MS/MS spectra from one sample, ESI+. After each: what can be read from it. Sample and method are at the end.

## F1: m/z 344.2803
pico 71.0859 intens. 0.041 C5H11+, pico 76.0396 intens. 1.000 C2H6NO2+, pico 79.0546 intens. 0.035, pico 81.0702 intens. 0.123 C6H9+, pico 83.0858 intens. 0.112 C6H11+, pico 85.1014 intens. 0.027, pico 93.0700 intens. 0.055 C7H9+, pico 95.0857 intens. 0.118 C7H11+, pico 97.0650 intens. 0.037, pico 97.1013 intens. 0.116 C7H13+, pico 107.0856 intens. 0.062 C8H11+, pico 109.1013 intens. 0.060 C8H13+, pico 111.1169 intens. 0.060 C8H15+, pico 121.1014 intens. 0.132, pico 123.1170 intens. 0.029, pico 135.1170 intens. 0.096 C10H15+, pico 149.1328 intens. 0.050 C11H17+, pico 233.2271 intens. 0.060 C17H29+, pico 251.2372 intens. 0.048 C17H31O+, pico 280.2639 intens. 0.026, pico 326.2693 intens. 0.249 C19H36NO3+, pico 344.2795 intens. 0.024 precursor
Assignment: Ion formula C19H38NO4+; adduct and structure open. Likely class: Carboxylic acids and derivatives. Retention 385 s.

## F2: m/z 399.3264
pico 81.0702 intens. 0.312 C6H9+, pico 93.0701 intens. 0.199 C7H9+, pico 95.0857 intens. 0.406 C7H11+, pico 97.1013 intens. 0.100 C7H13+, pico 105.0701 intens. 0.188 C8H9+, pico 107.0857 intens. 0.264 C8H11+, pico 109.1014 intens. 0.283 C8H13+, pico 119.0858 intens. 0.222 C9H11+, pico 121.1014 intens. 0.241, pico 133.1013 intens. 0.212 C10H13+, pico 135.1170 intens. 0.248 C10H15+, pico 145.1015 intens. 0.104 C11H13+, pico 147.1170 intens. 0.232 C11H15+, pico 149.1327 intens. 0.199 C11H17+, pico 159.1169 intens. 0.127 C12H15+, pico 161.1326 intens. 0.187 C12H17+, pico 163.1484 intens. 0.101 C12H19+, pico 175.1482 intens. 0.115 C13H19+, pico 215.1797 intens. 0.177 C16H23+, pico 263.2006 intens. 0.107 C17H27O2+, pico 289.2171 intens. 0.123 C19H29O2+, pico 399.3266 intens. 1.000 precursor
Assignment: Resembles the [M+H-2H2O]+ spectrum of ChenoDeoxyCholic acid (CC(CCC(=O)O)C1CCC2C3C(O)CC4CC(O)CCC4(C)C3CCC12C, m/z 357.2788); the precursor differs by +C3H6. Ion formula C27H43O2+. Retention 386 s.

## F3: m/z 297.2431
pico 71.0859 intens. 0.677 C5H11+, pico 79.0545 intens. 0.309 C6H7+, pico 81.0701 intens. 0.854 C6H9+, pico 83.0857 intens. 0.199 C6H11+, pico 93.0700 intens. 0.286 C7H9+, pico 95.0856 intens. 0.721 C7H11+, pico 97.1013 intens. 0.205 C7H13+, pico 99.0806 intens. 0.617 C6H11O+, pico 107.0856 intens. 0.255 C8H11+, pico 109.1014 intens. 0.375 C8H13+, pico 121.1013 intens. 0.266, pico 123.1170 intens. 0.193 C9H15+, pico 135.1170 intens. 0.231 C10H15+, pico 147.1170 intens. 0.467 C11H15+, pico 153.1271 intens. 0.154 C10H17O+, pico 163.1485 intens. 0.161 C12H19+, pico 165.1275 intens. 0.159 C11H17O+, pico 169.1229 intens. 0.138 C10H17O2+, pico 243.2113 intens. 0.179 C18H27+, pico 261.2216 intens. 0.411 C18H29O+, pico 279.2321 intens. 1.000 C18H31O2+, pico 297.2429 intens. 0.130 precursor
Assignment: Ion formula C18H33O3+; adduct and structure open. Retention 388 s.

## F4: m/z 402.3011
pico 74.0966 intens. 0.054 C4H12N+, pico 79.0545 intens. 0.032, pico 81.0337 intens. 0.055 C5H5O+, pico 81.0702 intens. 0.127 C6H9+, pico 85.0287 intens. 0.042 C4H5O2+, pico 91.0543 intens. 0.029, pico 93.0699 intens. 0.039, pico 95.0491 intens. 0.045 C6H7O+, pico 95.0858 intens. 0.110 C7H11+, pico 107.0497 intens. 0.080 C7H7O+, pico 107.0854 intens. 0.034, pico 109.1010 intens. 0.056 C8H13+, pico 123.0442 intens. 1.000 C7H7O2+, pico 133.0646 intens. 0.041 C9H9O+, pico 145.0647 intens. 0.037, pico 147.0803 intens. 0.035, pico 149.0601 intens. 0.115 C9H9O2+, pico 163.0758 intens. 0.140 C10H11O2+, pico 283.2632 intens. 0.055 C18H35O2+, pico 311.2006 intens. 0.045, pico 329.2109 intens. 0.261 C21H29O3+, pico 402.2997 intens. 0.672 precursor
Assignment: Ion formula C25H40NO3+; adduct and structure open. Likely class: Phenols. Retention 390 s.

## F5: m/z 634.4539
pico 71.0859 intens. 0.351 C5H11+ from *CCCCC, pico 85.1014 intens. 0.240 C6H13+ from *CCCCCC, pico 87.0443 intens. 0.208 C4H7O2+, pico 89.0599 intens. 1.000 C4H9O2+ from *CCOCCO, pico 91.0543 intens. 0.075 C7H7+ benzyl/tropylium, pico 93.0701 intens. 0.058 C7H9+, pico 119.0859 intens. 0.065 C9H11+, pico 121.0649 intens. 0.252 C8H9O+, pico 131.0704 intens. 0.076 C6H11O3+, pico 133.0861 intens. 0.685 C6H13O3+ from *CCOCCOCCO, pico 135.0806 intens. 0.064 C9H11O+, pico 147.0804 intens. 0.144 C10H11O+, pico 165.0916 intens. 0.137 C10H13O2+, pico 177.1126 intens. 0.223 C8H17O4+ from *CCOCCOCCOCCO, pico 177.1275 intens. 0.041, pico 191.1066 intens. 0.041 C12H15O2+, pico 247.2063 intens. 0.242 C17H27O+ from *CCOc1ccc(CCCCCCCCC)cc1, pico 291.2317 intens. 0.354 C19H31O2+ from *CCOCCOc1ccc(CCCCCCCCC)cc1, pico 335.2588 intens. 0.066 C21H35O3+ from *CCOCCOCCOc1ccc(CCCCCCCCC)cc1, pico 491.2875 intens. 0.058, pico 617.4242 intens. 0.127, pico 634.4510 intens. 0.052 precursor
Assignment: Level 2: Nonoxynol-9 | C33H60O10 | [M+NH4]+ | CCCCCCCCCc1ccc(OCCOCCOCCOCCOCCOCCOCCOCCOCCO)cc1. Compound class: Benzenoids / Phenol ethers. Retention 397 s.

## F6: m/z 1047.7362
pico 71.0734 intens. 0.028, pico 86.0967 intens. 0.315 C5H12N+, pico 104.1071 intens. 0.954 C5H14NO+, pico 124.8977 intens. 0.012, pico 125.0000 intens. 0.139 C2H6O4P+, pico 127.0965 intens. 0.013, pico 167.0226 intens. 0.010, pico 184.0736 intens. 1.000 C5H15NO4P+, pico 258.1114 intens. 0.013, pico 341.3073 intens. 0.016, pico 506.3613 intens. 0.094 C26H53NO6P+, pico 524.3717 intens. 0.525, pico 527.1019 intens. 0.014, pico 691.4588 intens. 0.015, pico 758.3152 intens. 0.015
Assignment: Ion formula C52H109N2O14P2+; adduct and structure open. Likely class: Glycerophospholipids. Retention 400 s.

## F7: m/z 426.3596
pico 81.0701 intens. 0.027, pico 83.0858 intens. 0.015, pico 85.0286 intens. 1.000 C4H5O2+, pico 93.0700 intens. 0.014, pico 95.0857 intens. 0.030, pico 97.1012 intens. 0.013, pico 107.0857 intens. 0.010, pico 109.1015 intens. 0.023, pico 121.1011 intens. 0.015, pico 135.1169 intens. 0.017, pico 144.1021 intens. 0.032, pico 149.1328 intens. 0.015, pico 165.0913 intens. 0.128 C10H13O2+, pico 166.0945 intens. 0.066, pico 205.1226 intens. 0.015, pico 206.1262 intens. 0.010, pico 367.2857 intens. 0.024, pico 426.3581 intens. 0.535 precursor
Assignment: Level 3: CAR 18:1 | C25H47NO4 | [M+H]+. Retention 403 s.

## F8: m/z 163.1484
pico 79.0546 intens. 0.287 C6H7+, pico 81.0702 intens. 0.444 C6H9+, pico 83.0858 intens. 0.100 C6H11+, pico 91.0544 intens. 0.068 C7H7+, pico 93.0701 intens. 0.547 C7H9+, pico 95.0493 intens. 0.028, pico 95.0857 intens. 0.399 C7H11+, pico 97.1014 intens. 0.013, pico 105.0701 intens. 0.037 C8H9+, pico 107.0857 intens. 0.870 C8H11+, pico 109.0648 intens. 0.014, pico 109.1013 intens. 0.030, pico 119.0858 intens. 0.011, pico 121.1013 intens. 0.552, pico 135.0806 intens. 0.017, pico 135.1169 intens. 0.146 C10H15+, pico 163.1484 intens. 1.000 precursor
Assignment: Ion formula C12H19+; adduct and structure open. Possibly formed in the source. Retention 406 s.

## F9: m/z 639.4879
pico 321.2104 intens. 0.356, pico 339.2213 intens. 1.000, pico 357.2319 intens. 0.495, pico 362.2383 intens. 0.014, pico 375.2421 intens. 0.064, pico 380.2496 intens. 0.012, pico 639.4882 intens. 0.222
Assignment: No confident match or formula. Retention 406 s.

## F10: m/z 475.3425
pico 81.0702 intens. 0.074 C6H9+, pico 93.0701 intens. 0.031, pico 95.0857 intens. 0.079 C7H11+, pico 107.0858 intens. 0.028, pico 109.1014 intens. 0.070 C8H13+, pico 121.1012 intens. 0.044, pico 123.1171 intens. 0.029, pico 137.0963 intens. 0.079 C9H13O+, pico 149.0963 intens. 0.083 C10H13O+, pico 149.1329 intens. 0.035, pico 151.0755 intens. 0.039, pico 165.0913 intens. 1.000 C10H13O2+, pico 177.0912 intens. 0.062 C11H13O2+, pico 189.0912 intens. 0.035, pico 191.1067 intens. 0.057 C12H15O2+, pico 203.1070 intens. 0.135 C13H15O2+, pico 205.1227 intens. 0.216 C13H17O2+, pico 217.1227 intens. 0.046 C14H17O2+, pico 411.3334 intens. 0.039, pico 421.3102 intens. 0.039, pico 439.3212 intens. 0.166 C29H43O3+, pico 457.3304 intens. 0.040 C29H45O4+
Assignment: Ion formula C29H47O5+; adduct and structure open. Likely class: Prenol lipids. Retention 407 s.

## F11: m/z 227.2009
pico 71.0860 intens. 0.409 C5H11+, pico 79.0546 intens. 0.266 C6H7+, pico 81.0702 intens. 0.635 C6H9+, pico 83.0858 intens. 0.819 C6H11+, pico 85.1015 intens. 0.216 C6H13+, pico 93.0701 intens. 0.584 C7H9+, pico 95.0857 intens. 0.770 C7H11+, pico 97.0650 intens. 0.459 C6H9O+, pico 97.1014 intens. 0.662 C7H13+, pico 107.0858 intens. 0.521 C8H11+, pico 109.1014 intens. 0.531 C8H13+, pico 111.0807 intens. 0.279 C7H11O+, pico 111.1171 intens. 0.265 C8H15+, pico 121.0651 intens. 0.172, pico 121.1014 intens. 0.619, pico 125.0964 intens. 0.309 C8H13O+, pico 135.1170 intens. 0.823, pico 139.1119 intens. 0.324 C9H15O+, pico 149.1327 intens. 0.361 C11H17+, pico 153.1277 intens. 0.218 C10H17O+, pico 191.1797 intens. 1.000 C14H23+, pico 209.1903 intens. 0.436 C14H25O+
Assignment: Ion C14H27O2+, likely [M+H]+ of C14H26O2; structure open. Retention 408 s.
Chance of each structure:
  delta-Tetradecalactone, CCCCCCCCCC1CCCC(=O)O1 as [M+H]+ (14%)
  gamma-Tetradecalactone, CCCCCCCCCCC1CCC(=O)O1 as [M+H]+ (7%)
  hydroxytetradecanoate, CCCCCCCCCCCC(O)CC(=O)O as [M+H-H2O]+ (6%)
  none of these (73%)

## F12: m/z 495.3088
pico 71.0860 intens. 0.151 C5H11+, pico 75.0443 intens. 0.013, pico 81.0702 intens. 0.102 C6H9+, pico 83.0858 intens. 0.063 C6H11+, pico 85.1015 intens. 0.115 C6H13+, pico 89.0600 intens. 0.013, pico 95.0857 intens. 0.147 C7H11+, pico 97.1014 intens. 0.076 C7H13+, pico 98.9844 intens. 0.327 H4O4P+, pico 109.1013 intens. 0.091 C8H13+, pico 111.1170 intens. 0.035, pico 123.1175 intens. 0.039, pico 137.0001 intens. 0.048 C3H6O4P+, pico 137.1326 intens. 0.019, pico 155.0107 intens. 0.558 C3H8O5P+, pico 173.0204 intens. 0.013, pico 211.0365 intens. 0.015, pico 229.0476 intens. 0.030, pico 267.2688 intens. 0.030, pico 341.3057 intens. 1.000 C21H41O3+, pico 421.2721 intens. 0.017, pico 477.2974 intens. 0.143 C24H46O7P+
Assignment: Ion formula C24H48O8P+; adduct and structure open. Likely class: Glycerophospholipids. Retention 409 s.

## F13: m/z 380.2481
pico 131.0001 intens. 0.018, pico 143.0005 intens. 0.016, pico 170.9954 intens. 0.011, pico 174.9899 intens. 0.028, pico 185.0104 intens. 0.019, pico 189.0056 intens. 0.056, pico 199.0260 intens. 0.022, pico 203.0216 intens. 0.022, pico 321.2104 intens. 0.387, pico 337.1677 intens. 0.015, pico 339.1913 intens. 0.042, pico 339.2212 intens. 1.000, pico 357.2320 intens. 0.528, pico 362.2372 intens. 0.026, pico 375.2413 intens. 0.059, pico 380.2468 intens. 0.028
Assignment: Unassigned. Retention 409 s.

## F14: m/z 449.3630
pico 81.0700 intens. 0.019, pico 93.0702 intens. 0.013, pico 95.0856 intens. 0.050 C7H11+, pico 97.1013 intens. 0.013, pico 109.1013 intens. 0.014, pico 111.0444 intens. 0.010, pico 123.0805 intens. 0.047 C8H11O+, pico 123.1163 intens. 0.013, pico 135.0806 intens. 0.025, pico 150.0676 intens. 0.013, pico 151.0756 intens. 1.000 C9H11O2+, pico 152.0793 intens. 0.025, pico 163.1119 intens. 0.023, pico 165.0911 intens. 0.054 C10H13O2+, pico 173.0970 intens. 0.012, pico 176.0830 intens. 0.015, pico 177.0911 intens. 0.095 C11H13O2+, pico 191.1068 intens. 0.497 C12H15O2+, pico 205.1225 intens. 0.153 C13H17O2+, pico 413.3392 intens. 0.018, pico 431.3499 intens. 0.040, pico 449.3601 intens. 0.066 precursor
Assignment: Ion formula C28H49O4+; adduct and structure open. Likely class: Prenol lipids. Retention 410 s.

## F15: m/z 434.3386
pico 95.0856 intens. 0.039, pico 107.0855 intens. 0.024, pico 112.9999 intens. 0.066, pico 121.0649 intens. 0.068 C8H9O+, pico 137.0599 intens. 0.021, pico 138.0678 intens. 0.107 C8H10O2+•, pico 149.0962 intens. 0.048 C10H13O+, pico 150.0678 intens. 0.294 C9H10O2+•, pico 159.0805 intens. 0.024, pico 161.1328 intens. 0.161 C12H17+, pico 162.1361 intens. 0.074, pico 169.0263 intens. 0.062, pico 175.0757 intens. 0.091 C11H11O2+, pico 176.0835 intens. 0.028, pico 177.0912 intens. 1.000 C11H13O2+, pico 189.0909 intens. 0.022, pico 272.2103 intens. 0.028, pico 289.2164 intens. 0.160 C19H29O2+, pico 290.2201 intens. 0.192, pico 398.3176 intens. 0.036, pico 416.3288 intens. 0.256 C25H42N3O2+, pico 434.3326 intens. 0.065
Assignment: Ion C25H44N3O3+; neutral C25H43N3O3, RDBE 6; structure open. Retention 412 s.

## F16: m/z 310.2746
pico 81.0702 intens. 0.030, pico 82.0653 intens. 0.013, pico 83.0857 intens. 0.017, pico 93.0700 intens. 0.017, pico 95.0857 intens. 0.030, pico 96.0446 intens. 0.045 C5H6NO+, pico 96.0809 intens. 0.013, pico 97.1012 intens. 0.013, pico 98.0601 intens. 0.029, pico 107.0856 intens. 0.014, pico 109.0520 intens. 0.011, pico 109.1013 intens. 0.015, pico 110.0602 intens. 0.185 C6H8NO+, pico 112.0755 intens. 0.014, pico 121.1013 intens. 0.010, pico 124.0760 intens. 0.021, pico 236.2021 intens. 0.010, pico 237.1511 intens. 0.013, pico 264.2689 intens. 0.116 C18H34N+, pico 292.2638 intens. 1.000 C19H34NO+, pico 310.2744 intens. 0.081 precursor
Assignment: Ion formula C19H36NO2+; adduct and structure open. Retention 413 s.

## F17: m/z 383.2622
pico 79.0544 intens. 0.358 C6H7+, pico 81.0702 intens. 0.732 C6H9+, pico 83.0858 intens. 0.206 C6H11+, pico 91.0545 intens. 0.442 C7H7+, pico 93.0702 intens. 0.617 C7H9+, pico 95.0857 intens. 0.698 C7H11+, pico 97.0109 intens. 1.000 C5H5S+, pico 105.0702 intens. 0.469 C8H9+, pico 107.0858 intens. 0.425 C8H11+, pico 109.1015 intens. 0.395 C8H13+, pico 119.0858 intens. 0.518 C9H11+, pico 121.1012 intens. 0.357, pico 133.1014 intens. 0.386 C10H13+, pico 135.1169 intens. 0.289 C10H15+, pico 137.0423 intens. 0.983 C8H9S+, pico 145.1014 intens. 0.239 C11H13+, pico 147.1171 intens. 0.290 C11H15+, pico 155.0527 intens. 0.464 C8H11OS+, pico 181.0688 intens. 0.256 C10H13OS+, pico 199.0787 intens. 0.240 C10H15O2S+, pico 365.2512 intens. 0.393 C22H37O2S+, pico 383.2620 intens. 0.518 precursor
Assignment: Ion formula probably C22H39O3S+. Retention 415 s.

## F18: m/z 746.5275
pico 71.0860 intens. 0.223 C5H11+, pico 73.0652 intens. 0.056 C4H9O+, pico 83.0855 intens. 0.028, pico 85.1015 intens. 0.183 C6H13+, pico 87.0443 intens. 0.160 C4H7O2+, pico 89.0599 intens. 0.459 C4H9O2+, pico 103.0392 intens. 1.000 C4H7O3+, pico 103.0753 intens. 0.100 C5H11O2+, pico 111.1169 intens. 0.060 C8H15+, pico 117.0909 intens. 0.073 C6H13O2+, pico 131.0703 intens. 0.045 C6H11O3+, pico 133.0861 intens. 0.189 C6H13O3+, pico 147.0650 intens. 0.103 C6H11O4+, pico 161.1171 intens. 0.030, pico 177.1120 intens. 0.066 C8H17O4+, pico 191.0915 intens. 0.060 C8H15O5+, pico 207.8064 intens. 0.029, pico 235.1178 intens. 0.050 C10H19O6+, pico 257.2476 intens. 0.092 C16H33O2+, pico 301.2745 intens. 0.033, pico 576.4386 intens. 0.031, pico 678.7521 intens. 0.030
Assignment: Ion C36H76NO14+, likely [M+NH4]+ of C36H72O14; structure open. Likely class: Carboxylic acids and derivatives. Retention 417 s.
Chance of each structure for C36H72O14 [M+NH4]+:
  CCCCCCCCCCCCOCCOCCOCCOCCOCCOCCOCCOCCOCCOCCOCCOCC(=O)O (49%)
  CCCCCCCCCCCCOCCOCCOC(=O)COCCOCCOCCOCCOCCOCCOCCOCCOCCO (in silico) (4%)
  none of these (47%)

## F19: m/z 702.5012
pico 71.0859 intens. 0.219 C5H11+, pico 73.0652 intens. 0.073 C4H9O+, pico 85.1015 intens. 0.169 C6H13+, pico 87.0443 intens. 0.153 C4H7O2+, pico 89.0599 intens. 0.491 C4H9O2+, pico 97.1012 intens. 0.039, pico 99.1171 intens. 0.028, pico 103.0391 intens. 1.000 C4H7O3+, pico 103.0752 intens. 0.071 C5H11O2+, pico 117.0911 intens. 0.080 C6H13O2+, pico 131.0706 intens. 0.061 C6H11O3+, pico 133.0863 intens. 0.211 C6H13O3+, pico 147.0655 intens. 0.095 C6H11O4+, pico 147.1017 intens. 0.033, pico 177.1121 intens. 0.058 C8H17O4+, pico 184.0732 intens. 0.027, pico 191.0909 intens. 0.052 C8H15O5+, pico 207.1218 intens. 0.026, pico 235.1179 intens. 0.048 C10H19O6+, pico 257.2473 intens. 0.071 C16H33O2+, pico 301.2732 intens. 0.036, pico 702.5034 intens. 0.040 precursor
Assignment: Ion C34H72NO13+, likely [M+NH4]+ of C34H68O13; structure open. Likely class: Carboxylic acids and derivatives. Retention 418 s.

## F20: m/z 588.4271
pico 70.0656 intens. 0.098 C4H8N+, pico 81.0703 intens. 0.116 C6H9+, pico 95.0490 intens. 0.064 C6H7O+, pico 95.0858 intens. 0.075 C7H11+, pico 100.0757 intens. 0.095 C5H10NO+, pico 105.0701 intens. 0.119 C8H9+, pico 107.0855 intens. 0.069 C8H11+, pico 119.0857 intens. 0.138 C9H11+, pico 121.0648 intens. 0.199 C8H9O+, pico 133.1010 intens. 0.091 C10H13+, pico 135.1170 intens. 0.060 C10H15+, pico 145.1014 intens. 0.145 C11H13+, pico 147.1167 intens. 0.144 C11H15+, pico 159.1168 intens. 0.116 C12H15+, pico 161.1327 intens. 0.386 C12H17+, pico 255.2108 intens. 0.491 C19H27+, pico 371.2944 intens. 0.127 C25H39O2+, pico 481.3662 intens. 0.115, pico 510.3960 intens. 0.231 C33H52NO3+, pico 528.4052 intens. 1.000 C33H54NO4+, pico 570.4141 intens. 0.103 C35H56NO5+, pico 588.4273 intens. 0.652 precursor
Assignment: Ion formula C35H58NO6+; adduct and structure open. Likely class: Steroids and steroid derivatives. Retention 419 s.

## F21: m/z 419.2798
pico 81.0700 intens. 0.233 C6H9+, pico 93.0700 intens. 0.108 C7H9+, pico 95.0856 intens. 0.236 C7H11+, pico 107.0856 intens. 0.167 C8H11+, pico 109.1014 intens. 0.165 C8H13+, pico 121.1011 intens. 0.100, pico 137.0599 intens. 0.149 C8H9O2+, pico 151.0755 intens. 0.455 C9H11O2+, pico 163.1484 intens. 0.107 C12H19+, pico 165.0551 intens. 0.105 C9H9O3+, pico 165.0909 intens. 0.119 C10H13O2+, pico 167.0704 intens. 1.000 C9H11O3+, pico 189.0910 intens. 0.225 C12H13O2+, pico 203.1068 intens. 0.119 C13H15O2+, pico 205.0869 intens. 0.099 C12H13O3+, pico 207.1018 intens. 0.136 C12H15O3+, pico 217.1223 intens. 0.082 C14H17O2+, pico 355.2168 intens. 0.243, pico 373.2279 intens. 0.100, pico 383.2584 intens. 0.197 C25H35O3+, pico 401.2689 intens. 0.603 C25H37O4+, pico 419.2763 intens. 0.237 precursor
Assignment: Ion formula C25H39O5+; adduct and structure open. Retention 422 s.

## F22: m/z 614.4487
pico 71.0859 intens. 0.198 C5H11+, pico 73.0651 intens. 0.055 C4H9O+, pico 85.1014 intens. 0.161 C6H13+, pico 87.0442 intens. 0.145 C4H7O2+, pico 89.0599 intens. 0.470 C4H9O2+, pico 97.1013 intens. 0.044 C7H13+, pico 99.1168 intens. 0.029, pico 103.0391 intens. 1.000 C4H7O3+, pico 103.0754 intens. 0.111 C5H11O2+, pico 111.1169 intens. 0.031, pico 117.0911 intens. 0.069 C6H13O2+, pico 131.0702 intens. 0.053 C6H11O3+, pico 133.0860 intens. 0.147 C6H13O3+, pico 147.0653 intens. 0.085 C6H11O4+, pico 147.1017 intens. 0.040 C7H15O3+, pico 177.1121 intens. 0.056 C8H17O4+, pico 191.0914 intens. 0.041 C8H15O5+, pico 213.2216 intens. 0.036, pico 235.1174 intens. 0.047 C10H19O6+, pico 257.2477 intens. 0.083 C16H33O2+, pico 301.2747 intens. 0.048 C18H37O3+, pico 614.4449 intens. 0.033 precursor
Assignment: Ion C30H64NO11+, likely [M+NH4]+ of C30H60O11; structure open. Likely class: Carboxylic acids and derivatives. Retention 422 s.
Chance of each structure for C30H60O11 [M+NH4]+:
  CCCCCCCCCCCCOCCOCCOCCOCCOCCOCCOCCOCCOCC(=O)O (52%)
  none of these (48%)

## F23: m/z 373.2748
pico 81.0701 intens. 0.108 C6H9+, pico 93.0701 intens. 0.044 C7H9+, pico 95.0857 intens. 0.103 C7H11+, pico 107.0858 intens. 0.073 C8H11+, pico 109.1013 intens. 0.060 C8H13+, pico 121.0650 intens. 0.109 C8H9O+, pico 121.1013 intens. 0.041, pico 137.0599 intens. 0.831 C8H9O2+, pico 147.0805 intens. 0.087 C10H11O+, pico 149.0964 intens. 0.093 C10H13O+, pico 151.0757 intens. 0.043 C9H11O2+, pico 161.0964 intens. 0.197 C11H13O+, pico 163.0756 intens. 0.407 C10H11O2+, pico 175.1120 intens. 0.131 C12H15O+, pico 177.0912 intens. 1.000 C11H13O2+, pico 191.1068 intens. 0.403 C12H15O2+, pico 205.1230 intens. 0.042 C13H17O2+, pico 215.1796 intens. 0.056 C16H23+, pico 309.2581 intens. 0.100 C23H33+, pico 337.2537 intens. 0.051 C24H33O+, pico 355.2639 intens. 0.161 C24H35O2+, pico 373.2740 intens. 0.226 precursor
Assignment: Ion formula C24H37O3+; adduct and structure open. Retention 424 s.

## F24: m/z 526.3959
pico 71.0859 intens. 0.244 C5H11+, pico 81.0701 intens. 0.063 C6H9+, pico 85.1015 intens. 0.206 C6H13+, pico 87.0442 intens. 0.190 C4H7O2+, pico 88.0395 intens. 0.097, pico 89.0599 intens. 0.576 C4H9O2+, pico 103.0391 intens. 1.000 C4H7O3+, pico 103.0754 intens. 0.243 C5H11O2+, pico 104.1073 intens. 0.109, pico 106.0503 intens. 0.066, pico 117.0914 intens. 0.065 C6H13O2+, pico 131.0706 intens. 0.192 C6H11O3+, pico 133.0860 intens. 0.223 C6H13O3+, pico 147.0655 intens. 0.114 C6H11O4+, pico 147.1019 intens. 0.093 C7H15O3+, pico 169.1961 intens. 0.070 C12H25+, pico 184.0736 intens. 0.099, pico 184.1698 intens. 0.226 C11H22NO+, pico 207.1228 intens. 0.065 C9H19O5+, pico 235.1182 intens. 0.072 C10H19O6+, pico 257.2477 intens. 0.073 C16H33O2+, pico 341.3058 intens. 0.171
Assignment: Ion formula C26H56NO9+; adduct and structure open. Likely class: Carboxylic acids and derivatives. Retention 426 s.

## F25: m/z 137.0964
pico 70.9422 intens. 0.008, pico 79.0546 intens. 0.055 C6H7+, pico 81.0702 intens. 0.337 C6H9+, pico 83.0494 intens. 0.049 C5H7O+, pico 88.9686 intens. 0.012, pico 91.0543 intens. 0.062 C7H7+, pico 93.0699 intens. 0.025 C7H9+, pico 95.0492 intens. 0.020 C6H7O+, pico 95.0857 intens. 0.265 C7H11+, pico 104.0622 intens. 0.009, pico 107.0494 intens. 0.033 C7H7O+, pico 107.0858 intens. 0.015 C8H11+, pico 109.0650 intens. 0.069 C7H9O+, pico 109.1014 intens. 0.272 C8H13+, pico 111.9683 intens. 0.013, pico 117.0699 intens. 0.011, pico 119.0857 intens. 0.257 C9H11+, pico 121.0650 intens. 0.014 C8H9O+, pico 122.0728 intens. 0.209 C8H10O+•, pico 128.9508 intens. 0.065, pico 135.0808 intens. 0.011, pico 137.0963 intens. 1.000 precursor
Assignment: Ion formula C9H13O+; adduct and structure open. Retention 427 s.

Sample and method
Listed for the study as a whole: Homo sapiens, Solanum lycopersicum
Mass spectrometer: Q Exactive
Study design: Benchmark dataset of mixtures of four extracts (human serum reference material, two human fecal samples, tomato seedling) combined at defined ratios. Runs were acquired on a Q Exactive under three chromatographic conditions to test ordination methods on gradients of sample proportions.
This injection: extract: 70/30 methanol/water, SPE; group: mixture percent fecal 1_fecal 2_tomato_serum: 0_50_0_50; method: C18-RTshift chromatography, positive mode, Q Exactive; material: mixture of extracts
Title: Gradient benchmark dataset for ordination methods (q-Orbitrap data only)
